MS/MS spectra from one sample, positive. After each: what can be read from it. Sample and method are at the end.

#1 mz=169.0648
(104.9636 | 1) (109.0650 | 1) (115.0543 | 3) [C9H7+ (C3H2O lost)] (123.0807 | 1) (136.9900 | 1) (141.0701 | 24) [C11H9+ (CO lost)] (154.0779 | 1) (159.0804 | 1) (169.0650 | 100) [C12H9O+ precursor]
Composition C12H9O+; not identified further. Observed at 19.2 min.

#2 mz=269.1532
(69.0700 | 25) [C5H9+] (83.0858 | 4) [C6H11+ (C12H10O2 lost)] (91.0546 | 5) [C7H7+ (C11H14O2 lost)] (95.0859 | 6) [C7H11+ (C11H10O2 lost)] (105.0701 | 8) [C8H9+ (C10H12O2 lost)] (109.1017 | 7) [C8H13+ (C10H8O2 lost)] (121.1017 | 4) (143.0857 | 35) [C11H11+ (C7H10O2 lost)] (157.1013 | 9) [C12H13+ (C6H8O2 lost)] (171.0806 | 100) [C12H11O+ (C6H10O lost)] (171.1167 | 9) [C13H15+ (C5H6O2 lost)] (173.0962 | 12) [C12H13O+ (C6H8O lost)] (183.1175 | 4) [C14H15+ (C4H6O2 lost)] (185.0960 | 12) [C13H13O+ (C5H8O lost)] (199.1125 | 5) [C14H15O+ (C4H6O lost)] (209.1331 | 6) [C16H17+ (C2H4O2 lost)] (213.1637 | 32) [C16H21+ (C2O2 lost)] (223.1480 | 9) [C17H19+ (CH2O2 lost)] (227.1438 | 7) [C16H19O+ (C2H2O lost)] (241.1588 | 38) [C17H21O+ (CO lost)] (251.1790 | 7) (269.1544 | 32) [C18H21O2+ precursor]
Composition C18H21O2+; not identified further. Observed at 19.4 min.

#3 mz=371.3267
(268.2637 | 100) [C17H34NO+ (C4H9NO2 lost)]
Composition C21H43N2O3+; not identified further. Observed at 19.9 min.

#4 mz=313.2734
(55.0545 | 25) [C4H7+] (57.0702 | 32) [C4H9+] (67.0543 | 20) [C5H7+] (69.0701 | 62) [C5H9+] (71.0492 | 17) [C4H7O+] (71.0856 | 17) [C5H11+] (81.0701 | 62) [C6H9+] (83.0857 | 100) [C6H11+] (85.0649 | 17) [C5H9O+] (85.1013 | 25) [C6H13+] (95.0858 | 74) [C7H11+] (97.1014 | 91) [C7H13+] (99.0806 | 17) [C6H11O+] (109.1014 | 64) [C8H13+] (111.1171 | 32) [C8H15+] (113.0961 | 24) [C7H13O+] (121.1013 | 25) [C9H13+ (C10H24O3 lost)] (123.1170 | 32) [C9H15+ (C10H22O3 lost)] (137.1326 | 21) [C10H17+ (C9H20O3 lost)] (149.1329 | 28) [C11H17+ (C8H20O3 lost)] (163.1484 | 16) [C12H19+ (C7H18O3 lost)] (299.0613 | 17)
Composition C19H37O3+; not identified further. Class: Fatty Acyls. Observed at 20.2 min.

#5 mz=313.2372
(55.0545 | 14) [C4H7+] (57.0702 | 6) [C4H9+] (67.0544 | 4) [C5H7+] (69.0701 | 6) [C5H9+] (81.0701 | 7) [C6H9+] (83.0857 | 25) [C6H11+] (93.0700 | 2) [C7H9+] (95.0857 | 9) [C7H11+] (97.1015 | 7) [C7H13+] (109.1014 | 7) [C8H13+] (111.1171 | 4) [C8H15+] (121.1011 | 4) [C9H13+ (C9H20O4 lost)] (123.1169 | 3) [C9H15+ (C9H18O4 lost)] (127.1118 | 4) [C8H15O+ (C10H18O3 lost)] (135.1170 | 4) [C10H15+ (C8H18O4 lost)] (149.1327 | 11) [C11H17+ (C7H16O4 lost)] (159.1169 | 3) (167.1434 | 5) [C11H19O+ (C7H14O3 lost)] (231.1594 | 12) (295.2264 | 2) [C18H31O3+ (H2O lost)] (299.0609 | 2) (313.2347 | 100) [C18H33O4+ precursor]
Level 3: related to FA 16:1, with +C2H2O2 (+58.0055 Da). Likely C18H32O4, observed as [M+H]+. The link is tentative. Observed at 20.2 min.

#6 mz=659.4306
(67.0545 | 8) [C5H7+] (89.0599 | 6) (95.0858 | 6) [C7H11+] (105.0702 | 6) [C8H9+] (107.0856 | 12) [C8H11+] (109.1014 | 100) [C8H13+] (119.0858 | 12) [C9H11+] (121.1015 | 8) [C9H13+] (133.1015 | 8) [C10H13+] (135.0808 | 8) [C9H11O+] (137.0966 | 7) [C9H13O+] (145.1016 | 8) [C11H13+] (147.0803 | 10) [C10H11O+] (149.0964 | 11) [C10H13O+] (157.1015 | 12) [C12H13+] (159.0807 | 7) [C11H11O+] (159.1174 | 7) [C12H15+] (171.1170 | 11) [C13H15+] (195.1178 | 7) [C15H15+] (209.1329 | 6) [C16H17+] (213.1277 | 7) [C15H17O+] (223.1486 | 6) [C17H19+]
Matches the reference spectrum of Fucoxanthin. Formula C42H58O6, ion [M+H]+, structure CC(=O)OC1CC(C)(C)C(=C=CC(C)=CC=CC(C)=CC=CC=C(C)C=CC=C(C)C(=O)CC23OC2(C)CC(O)CC3(C)C)C(C)(O)C1. Observed at 20.5 min.

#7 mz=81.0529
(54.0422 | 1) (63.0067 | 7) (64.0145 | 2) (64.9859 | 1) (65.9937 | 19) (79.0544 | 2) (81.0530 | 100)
Not annotated. Observed at 21.1 min.

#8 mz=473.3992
(57.0701 | 9) [C4H9+] (69.0701 | 9) [C5H9+] (71.0856 | 7) [C5H11+] (83.0856 | 8) [C6H11+] (85.1013 | 4) [C6H13+] (97.1014 | 8) [C7H13+] (111.1170 | 7) [C8H15+] (135.0808 | 3) [C9H11O+] (147.0806 | 7) [C10H11O+] (149.0964 | 7) [C10H13O+] (153.0913 | 5) [C9H13O2+] (165.0913 | 29) [C10H13O2+] (207.1019 | 100) [C12H15O3+] (431.3892 | 2) [C29H51O2+ (C2H2O lost)]
Putatively alpha-TOCHOPHERYL ACETATE (C31H52O3, [M+H]+): C(C)(C)CCCC(C)CCCC(C)CCCC1(C)CCc2c(C)c(OC(C)=O)c(C)c(C)c2O1 Chain, branch and double-bond positions are not determined. (Lipids and lipid-like molecules > Prenol lipids). Observed at 21.2 min.

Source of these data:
Acquired on: Q Exactive HF
This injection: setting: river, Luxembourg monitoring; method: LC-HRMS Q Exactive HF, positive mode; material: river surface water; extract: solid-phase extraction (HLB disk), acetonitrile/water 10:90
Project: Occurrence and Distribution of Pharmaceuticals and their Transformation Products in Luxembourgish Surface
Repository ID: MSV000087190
